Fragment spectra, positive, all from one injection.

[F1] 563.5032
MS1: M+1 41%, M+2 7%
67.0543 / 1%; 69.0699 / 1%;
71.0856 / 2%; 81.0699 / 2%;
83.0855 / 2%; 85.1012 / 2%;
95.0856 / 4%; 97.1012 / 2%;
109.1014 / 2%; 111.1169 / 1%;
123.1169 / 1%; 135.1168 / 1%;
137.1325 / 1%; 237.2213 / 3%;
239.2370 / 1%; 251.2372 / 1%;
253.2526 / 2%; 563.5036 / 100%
Ion formula C36H67O4+; adduct and structure open. RT = 6.4 min Energy setting: 23.
Annotated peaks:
- 67.0543 C5H7+
- 69.0699 C5H9+
- 71.0856 C5H11+
- 81.0699 C6H9+
- 83.0855 C6H11+
- 85.1012 C6H13+
- 95.0856 C7H11+
- 97.1012 C7H13+
- 109.1014 C8H13+
- 111.1169 C8H15+
- 123.1169 C9H15+
- 135.1168 C10H15+
- 137.1325 C10H17+
- 237.2213 C16H29O+
- 239.2370 C16H31O+
- 251.2372 C17H31O+
- 253.2526 C17H33O+
- 563.5036 C36H67O4+ precursor

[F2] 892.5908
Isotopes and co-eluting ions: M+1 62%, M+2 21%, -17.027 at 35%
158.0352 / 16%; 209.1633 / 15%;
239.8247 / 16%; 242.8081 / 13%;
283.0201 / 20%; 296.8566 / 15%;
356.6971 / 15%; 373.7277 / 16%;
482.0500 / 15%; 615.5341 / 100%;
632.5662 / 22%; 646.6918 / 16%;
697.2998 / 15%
[M+NH4]+ of PI 37:3, C46H83O13P (rule-based lipid annotation). RT = 6.7 min Energy setting: 23.
Annotated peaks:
- 615.5341 C40H71O4+

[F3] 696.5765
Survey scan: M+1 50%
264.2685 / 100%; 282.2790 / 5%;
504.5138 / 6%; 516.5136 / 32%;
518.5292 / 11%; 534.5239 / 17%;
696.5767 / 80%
Ion formula C41H78NO7+; adduct and structure open. Class: Sphingolipids. RT = 7.1 min Energy setting: 23.
Annotated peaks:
- 264.2685 C18H34N+
- 282.2790 C18H36NO+
- 504.5138 C34H66NO+
- 516.5136 C35H66NO+
- 518.5292 C35H68NO+
- 534.5239 C35H68NO2+
- 696.5767 C41H78NO7+ precursor

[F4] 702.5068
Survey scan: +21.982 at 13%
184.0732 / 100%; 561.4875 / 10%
Ion formula C38H73NO8P+; adduct and structure open. RT = 6.9 min Energy setting: 23.
Annotated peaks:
- 184.0732 C5H15NO4P+
- 561.4875 C36H65O4+

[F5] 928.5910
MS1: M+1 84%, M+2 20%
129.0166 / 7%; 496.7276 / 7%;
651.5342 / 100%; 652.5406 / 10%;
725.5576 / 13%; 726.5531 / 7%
Level 3: PI 40:6 | C49H83O13P | [M+NH4]+. Sum composition; the individual chains are not resolved. RT = 6.8 min Energy setting: 23.
Annotated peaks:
- 651.5342 C43H71O4+
- 725.5576 C42H77O9+
- 726.5531 C41H76NO9+

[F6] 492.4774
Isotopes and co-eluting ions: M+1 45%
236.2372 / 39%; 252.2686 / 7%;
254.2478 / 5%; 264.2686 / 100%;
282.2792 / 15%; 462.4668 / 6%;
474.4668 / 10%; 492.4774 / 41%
Ion formula C32H62NO2+; adduct and structure open. RT = 6.9 min Energy setting: 23.
Annotated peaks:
- 236.2372 C16H30N+
- 252.2686 C17H34N+
- 254.2478 C16H32NO+
- 264.2686 C18H34N+
- 282.2792 C18H36NO+
- 462.4668 C31H60NO+ (CH2O lost)
- 474.4668 C32H60NO+ (H2O lost)
- 492.4774 C32H62NO2+ precursor

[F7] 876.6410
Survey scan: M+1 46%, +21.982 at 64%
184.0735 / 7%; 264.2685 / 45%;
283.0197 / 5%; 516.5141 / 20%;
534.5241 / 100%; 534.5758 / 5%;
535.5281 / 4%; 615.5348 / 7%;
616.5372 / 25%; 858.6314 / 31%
C47H90NO13+; most likely C47H89NO13 as [M+H]+. No structure assigned. Class: Sphingolipids. RT = 6.8 min Energy setting: 23.
Annotated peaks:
- 264.2685 C18H34N+
- 516.5141 C35H66NO+
- 534.5241 C35H68NO2+
- 858.6314 C47H88NO12+ (H2O lost)

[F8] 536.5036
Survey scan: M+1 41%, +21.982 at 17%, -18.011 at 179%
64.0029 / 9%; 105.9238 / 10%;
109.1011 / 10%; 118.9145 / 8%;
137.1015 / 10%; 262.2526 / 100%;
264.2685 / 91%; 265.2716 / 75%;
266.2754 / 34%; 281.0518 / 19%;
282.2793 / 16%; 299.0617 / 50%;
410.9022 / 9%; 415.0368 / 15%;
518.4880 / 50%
Lipid: Cer 34:2;O2 (C34H65NO3, [M+H]+). RT = 7.1 min Energy setting: 23.
Annotated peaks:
- 109.1011 C8H13+
- 262.2526 C18H32N+
- 264.2685 C18H34N+
- 282.2793 C18H36NO+

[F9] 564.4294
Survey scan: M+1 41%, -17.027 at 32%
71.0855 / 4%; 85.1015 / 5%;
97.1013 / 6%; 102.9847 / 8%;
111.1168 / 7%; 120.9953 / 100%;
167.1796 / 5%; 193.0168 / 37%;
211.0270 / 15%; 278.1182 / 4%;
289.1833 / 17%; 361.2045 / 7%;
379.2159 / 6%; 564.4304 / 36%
C30H62NO6S+; most likely C30H58O6S as [M+NH4]+. No structure assigned. Class: Carboxylic acids and derivatives. RT = 6.8 min Energy setting: 23.
Ranked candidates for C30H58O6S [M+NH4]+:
- Propanoic acid, 3,3'-sulfonylbis-, didodecyl ester, CCCCCCCCCCCCOC(=O)CCS(=O)(=O)CCC(=O)OCCCCCCCCCCCC: 0.50
- CC(C)CCCCCCCCCOC(=O)CCS(=O)(=O)CCC(=O)OCCCCCCCCCC(C)C (in silico): 0.04
- something else: 0.46
Annotated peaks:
- 71.0855 C5H11+
- 85.1015 C6H13+
- 97.1013 C7H13+
- 102.9847 C3H3O2S+
- 111.1168 C8H15+
- 120.9953 C3H5O3S+
- 167.1796 C12H23+
- 193.0168 C6H9O5S+
- 211.0270 C6H11O6S+
- 289.1833 C15H29O3S+
- 379.2159 C18H35O6S+
- 564.4304 C30H62NO6S+ precursor

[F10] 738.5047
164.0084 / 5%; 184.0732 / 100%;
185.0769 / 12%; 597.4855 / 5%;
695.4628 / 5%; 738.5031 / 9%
Ion formula C39H74NNaO8P+; adduct and structure open. Another ion of the same compound would help confirm this. RT = 7.1 min Energy setting: 23.
Annotated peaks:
- 164.0084 C2H8NNaO4P+
- 695.4628 C37H69NaO8P+ (C2H5N lost)
- 738.5031 C39H74NNaO8P+ precursor

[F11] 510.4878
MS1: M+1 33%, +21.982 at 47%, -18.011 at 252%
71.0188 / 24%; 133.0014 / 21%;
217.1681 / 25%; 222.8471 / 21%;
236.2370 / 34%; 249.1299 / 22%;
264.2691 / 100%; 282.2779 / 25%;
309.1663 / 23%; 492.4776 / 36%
Level 3: Cer 32:1;O2 | C32H63NO3 | [M+H]+. RT = 6.9 min Energy setting: 23.
Annotated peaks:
- 236.2370 C16H30N+
- 264.2691 C18H34N+
- 492.4776 C32H62NO2+ (H2O lost)

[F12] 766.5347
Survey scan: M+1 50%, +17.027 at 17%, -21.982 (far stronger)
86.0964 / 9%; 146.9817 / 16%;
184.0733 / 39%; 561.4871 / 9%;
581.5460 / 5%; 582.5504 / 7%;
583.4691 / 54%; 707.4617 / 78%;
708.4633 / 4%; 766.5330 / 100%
C41H78NNaO8P+; most likely C41H78NO8P as [M+Na]+. No structure assigned. Class: Glycerophospholipids. RT = 6.9 min Energy setting: 23.
Annotated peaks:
- 86.0964 C5H12N+
- 146.9817 C2H5NaO4P+
- 561.4871 C36H65O4+
- 707.4617 C38H69NaO8P+ (C3H9N lost)
- 766.5330 C41H78NNaO8P+ precursor

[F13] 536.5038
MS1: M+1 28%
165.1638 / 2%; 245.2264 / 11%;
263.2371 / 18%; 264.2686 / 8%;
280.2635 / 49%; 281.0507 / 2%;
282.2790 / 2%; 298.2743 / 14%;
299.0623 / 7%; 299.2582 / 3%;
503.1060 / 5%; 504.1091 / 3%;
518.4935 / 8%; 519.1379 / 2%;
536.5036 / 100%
Ion formula C34H66NO3+; adduct and structure open. RT = 6.6 min Energy setting: 23.
Annotated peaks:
- 165.1638 C12H21+
- 245.2264 C18H29+
- 263.2371 C18H31O+
- 264.2686 C18H34N+
- 280.2635 C18H34NO+
- 282.2790 C18H36NO+
- 298.2743 C18H36NO2+
- 299.2582 C18H35O3+
- 518.4935 C34H64NO2+ (H2O lost)
- 536.5036 C34H66NO3+ precursor

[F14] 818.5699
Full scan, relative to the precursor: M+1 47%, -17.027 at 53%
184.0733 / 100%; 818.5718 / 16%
C47H81NO8P+; most likely C47H80NO8P as [M+H]+. No structure assigned. Class: Glycerophospholipids. RT = 7.0 min Energy setting: 23.
Annotated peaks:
- 184.0733 C5H15NO4P+
- 818.5718 C47H81NO8P+ precursor

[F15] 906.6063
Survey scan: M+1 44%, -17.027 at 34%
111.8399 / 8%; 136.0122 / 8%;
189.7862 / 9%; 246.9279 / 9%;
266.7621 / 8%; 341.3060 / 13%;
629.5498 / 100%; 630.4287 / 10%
Level 3: PI 38:3 | C47H85O13P | [M+NH4]+. RT = 7.1 min Energy setting: 23.
Annotated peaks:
- 629.5498 C41H73O4+

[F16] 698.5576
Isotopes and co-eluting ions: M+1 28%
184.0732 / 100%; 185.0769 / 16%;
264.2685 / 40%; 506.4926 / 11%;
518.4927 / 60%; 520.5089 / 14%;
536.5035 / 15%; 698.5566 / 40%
Head-group and chain ions give hexosylceramide: HexCer 18:1;O2/16:1, C40H75NO8, [M+H]+. Double-bond positions are not determined. RT = 6.7 min Energy setting: 23.
Annotated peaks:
- 264.2685 C18H34N+
- 506.4926 C33H64NO2+
- 518.4927 C34H64NO2+
- 520.5089 C34H66NO2+
- 536.5035 C34H66NO3+
- 698.5566 C40H76NO8+ precursor

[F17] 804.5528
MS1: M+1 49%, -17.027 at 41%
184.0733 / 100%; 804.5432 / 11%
Lipid PC 38:7 (C46H78NO8P, [M+H]+); chains and positions are not fixed. RT = 6.8 min Energy setting: 23.
Annotated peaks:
- 184.0733 C5H15NO4P+

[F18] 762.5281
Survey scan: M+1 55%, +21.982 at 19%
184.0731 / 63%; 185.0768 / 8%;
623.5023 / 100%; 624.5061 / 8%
Lipid PS 34:1 (C40H76NO10P, [M+H]+); chains and positions are not fixed. RT = 7.1 min Energy setting: 23.
Annotated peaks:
- 184.0731 C5H15NO4P+
- 623.5023 C34H72O7P+

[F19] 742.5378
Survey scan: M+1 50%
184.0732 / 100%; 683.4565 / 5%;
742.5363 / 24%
C41H77NO8P+; most likely C41H76NO8P as [M+H]+. No structure assigned. Class: Glycerophospholipids. RT = 6.8 min Energy setting: 23.
Annotated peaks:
- 184.0732 C5H15NO4P+
- 742.5363 C41H77NO8P+ precursor

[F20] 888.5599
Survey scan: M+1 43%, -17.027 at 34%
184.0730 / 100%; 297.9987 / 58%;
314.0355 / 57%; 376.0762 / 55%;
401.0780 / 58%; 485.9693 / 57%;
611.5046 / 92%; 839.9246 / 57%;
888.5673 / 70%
The ion is best explained as C46H83NO13P+. RT = 6.4 min Energy setting: 23.
Annotated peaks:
- 184.0730 C5H15NO4P+
- 401.0780 C20H18O7P+
- 611.5046 C40H67O4+
- 888.5673 C46H83NO13P+ precursor

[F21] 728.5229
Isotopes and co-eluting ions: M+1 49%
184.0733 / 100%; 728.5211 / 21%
Lipid PC 32:3 (C40H74NO8P, [M+H]+); chains and positions are not fixed. RT = 6.5 min Energy setting: 23.
Annotated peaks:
- 184.0733 C5H15NO4P+
- 728.5211 C40H75NO8P+ precursor

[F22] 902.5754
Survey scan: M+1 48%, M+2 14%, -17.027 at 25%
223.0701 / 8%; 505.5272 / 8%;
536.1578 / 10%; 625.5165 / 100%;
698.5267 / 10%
[M+NH4]+ of PI 38:5, C47H81O13P (rule-based lipid annotation). RT = 6.4 min Energy setting: 23.
Annotated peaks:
- 625.5165 C34H74O7P+

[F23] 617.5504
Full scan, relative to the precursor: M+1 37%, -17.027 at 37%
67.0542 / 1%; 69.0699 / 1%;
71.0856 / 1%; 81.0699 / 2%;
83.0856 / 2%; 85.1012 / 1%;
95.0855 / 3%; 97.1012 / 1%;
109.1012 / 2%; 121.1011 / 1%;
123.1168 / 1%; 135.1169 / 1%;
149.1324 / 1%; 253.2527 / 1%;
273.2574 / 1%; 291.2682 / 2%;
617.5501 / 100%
Ion formula C40H73O4+; adduct and structure open. Class: Glycerolipids. RT = 7.0 min Energy setting: 23.
Annotated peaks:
- 67.0542 C5H7+
- 69.0699 C5H9+
- 71.0856 C5H11+
- 81.0699 C6H9+
- 83.0856 C6H11+
- 85.1012 C6H13+
- 95.0855 C7H11+
- 97.1012 C7H13+
- 109.1012 C8H13+
- 121.1011 C9H13+
- 123.1168 C9H15+
- 135.1169 C10H15+
- 149.1324 C11H17+
- 253.2527 C17H33O+
- 273.2574 C20H33+
- 291.2682 C20H35O+
- 617.5501 C40H73O4+ precursor

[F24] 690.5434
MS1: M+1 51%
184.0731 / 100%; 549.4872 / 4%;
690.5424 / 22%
C38H77NO7P+; most likely C38H76NO7P as [M+H]+. No structure assigned. Class: Glycerophospholipids. RT = 7.2 min Energy setting: 23.
Annotated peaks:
- 184.0731 C5H15NO4P+
- 549.4872 C35H65O4+
- 690.5424 C38H77NO7P+ precursor

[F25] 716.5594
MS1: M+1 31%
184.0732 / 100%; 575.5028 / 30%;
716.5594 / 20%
ether phosphatidylcholine; PC O-32:2; C40H78NO7P; [M+H]+. Sum composition; the individual chains are not resolved. RT = 7.3 min Energy setting: 23.
Annotated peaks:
- 184.0732 C5H15NO4P+
- 575.5028 C37H67O4+
- 716.5594 C40H79NO7P+ precursor

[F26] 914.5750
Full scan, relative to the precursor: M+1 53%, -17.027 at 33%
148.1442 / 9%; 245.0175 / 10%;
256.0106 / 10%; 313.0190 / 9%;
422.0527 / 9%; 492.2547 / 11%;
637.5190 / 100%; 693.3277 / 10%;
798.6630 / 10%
[M+NH4]+ of PI 39:6, C48H81O13P (rule-based lipid annotation). Only the total of carbons and double bonds is known. RT = 6.5 min Energy setting: 23.
Annotated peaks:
- 313.0190 C12H9O10+
- 637.5190 C42H69O4+

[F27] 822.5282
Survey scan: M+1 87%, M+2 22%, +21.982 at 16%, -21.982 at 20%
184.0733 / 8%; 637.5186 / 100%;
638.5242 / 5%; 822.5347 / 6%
[M+H]+ of PS 39:6, C45H76NO10P (rule-based lipid annotation). Only the total of carbons and double bonds is known. RT = 6.8 min Energy setting: 23.
Annotated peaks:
- 637.5186 C42H69O4+
- 822.5347 C45H77NO10P+ precursor

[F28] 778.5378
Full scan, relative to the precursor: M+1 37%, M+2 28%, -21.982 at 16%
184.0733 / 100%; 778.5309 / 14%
Fragments are those of a phosphatidylcholine. Mass fits PC 36:6, C44H76NO8P, as [M+H]+. Sum composition; the individual chains are not resolved. RT = 6.6 min Energy setting: 23.
Annotated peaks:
- 184.0733 C5H15NO4P+
- 778.5309 C44H77NO8P+ precursor

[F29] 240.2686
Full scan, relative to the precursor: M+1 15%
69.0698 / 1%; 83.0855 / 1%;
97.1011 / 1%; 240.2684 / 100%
Ion formula C16H34N+; adduct and structure open. RT = 6.6 min Energy setting: 23.
Annotated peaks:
- 69.0698 C5H9+
- 83.0855 C6H11+
- 97.1011 C7H13+
- 240.2684 C16H34N+ precursor

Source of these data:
Species: Homo sapiens
Mass spectrometer: Thermo Orbitrap Exploris 240
Preparation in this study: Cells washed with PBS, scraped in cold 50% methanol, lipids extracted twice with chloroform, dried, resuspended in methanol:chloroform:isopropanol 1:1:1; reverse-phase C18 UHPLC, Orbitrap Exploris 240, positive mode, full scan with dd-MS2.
Run details: strain: HFF-hTERT fibroblasts; treatment: HCMV infection (TB40/E-GFP); material: cultured fibroblast cells; time: 24 hours post infection
Study: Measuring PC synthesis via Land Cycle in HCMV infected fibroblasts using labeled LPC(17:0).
